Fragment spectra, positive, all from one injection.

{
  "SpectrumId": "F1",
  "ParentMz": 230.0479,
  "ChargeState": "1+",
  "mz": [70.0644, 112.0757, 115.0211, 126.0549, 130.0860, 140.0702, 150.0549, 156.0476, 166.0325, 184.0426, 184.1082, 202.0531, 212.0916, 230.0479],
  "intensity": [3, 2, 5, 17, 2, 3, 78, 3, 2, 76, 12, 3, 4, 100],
  "annotation": ["", "", "C5H7OS+", "C6H8NO2+", "", "", "C8H8NO2+ (loss of CH4O2S)", "", "", "C8H10NO2S+ (loss of CH2O2)", "", "C8H12NO3S+ (loss of CO)", "", "C9H12NO4S+ precursor"]
}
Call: The ion is C9H12NO4S+. Likely class: Carboxylic acids and derivatives. (p = 1.00). RT 474 s.

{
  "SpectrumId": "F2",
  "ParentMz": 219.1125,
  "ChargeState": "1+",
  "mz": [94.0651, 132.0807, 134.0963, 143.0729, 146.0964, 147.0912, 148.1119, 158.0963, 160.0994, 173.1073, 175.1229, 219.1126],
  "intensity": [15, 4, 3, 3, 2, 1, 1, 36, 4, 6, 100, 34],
  "annotation": ["C6H8N+", "", "", "", "", "", "", "C11H12N+ (loss of CH3NO2)", "", "C11H13N2+ (loss of CH2O2)", "C11H15N2+ (loss of CO2)", "C12H15N2O2+ precursor"]
}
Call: The ion is C12H15N2O2+. May be an in-source fragment. (p = 0.99). RT 475 s.

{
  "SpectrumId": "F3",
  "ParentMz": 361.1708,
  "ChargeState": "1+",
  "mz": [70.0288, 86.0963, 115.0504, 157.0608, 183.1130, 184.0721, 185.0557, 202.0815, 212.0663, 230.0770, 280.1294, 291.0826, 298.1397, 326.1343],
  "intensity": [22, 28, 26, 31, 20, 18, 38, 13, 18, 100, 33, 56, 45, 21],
  "annotation": ["C3H4NO+", "C5H12N+", "C4H7N2O2+", "C6H9N2O3+", "C9H15N2O2+", "C7H10N3O3+", "C7H9N2O4+", "C7H12N3O4+", "C8H10N3O4+", "C8H12N3O5+", "C13H18N3O4+ (loss of CH7NO3)", "", "C13H20N3O5+ (loss of CH5NO2)", "C14H20N3O6+ (loss of H2O + NH3)"]
}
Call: Likely formula C14H24N4O7 ([M+H]+, ion C14H25N4O7+). (p = 0.94). RT 476 s.

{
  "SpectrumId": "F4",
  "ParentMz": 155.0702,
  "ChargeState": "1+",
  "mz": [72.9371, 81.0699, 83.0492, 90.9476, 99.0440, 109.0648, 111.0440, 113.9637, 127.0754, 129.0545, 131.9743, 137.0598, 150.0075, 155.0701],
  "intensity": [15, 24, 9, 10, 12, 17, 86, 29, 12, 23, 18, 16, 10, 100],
  "annotation": ["", "C6H9+ (loss of C2H2O3)", "C5H7O+ (loss of C3H4O2)", "", "C5H7O2+ (loss of C3H4O)", "C7H9O+ (loss of CH2O2)", "C6H7O2+ (loss of C2H4O)", "", "C7H11O2+ (loss of CO)", "C6H9O3+ (loss of C2H2)", "", "C8H9O2+ (loss of H2O)", "", "C8H11O3+ precursor"]
}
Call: The ion is C8H11O3+. (p = 1.00). RT 476 s.

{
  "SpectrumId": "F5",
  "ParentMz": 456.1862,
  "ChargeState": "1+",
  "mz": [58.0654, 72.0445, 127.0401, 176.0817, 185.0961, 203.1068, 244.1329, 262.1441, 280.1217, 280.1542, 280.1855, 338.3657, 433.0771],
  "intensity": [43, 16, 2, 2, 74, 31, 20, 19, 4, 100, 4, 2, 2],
  "annotation": ["C3H8N+", "C3H6NO+", "", "", "C13H13O+", "C13H15O2+", "C15H18NO2+", "C15H20NO3+", "", "C15H22NO4+", "", "", ""]
}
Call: Best ion formula, uncertain: C21H30NO10+. (p = 0.77). RT 478 s.

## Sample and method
Organism: Homo sapiens
Sample: treatment: nonsmokers; material: urine; method: LC-MS/MS positive, data-dependent MS2 setting IE1
Dataset: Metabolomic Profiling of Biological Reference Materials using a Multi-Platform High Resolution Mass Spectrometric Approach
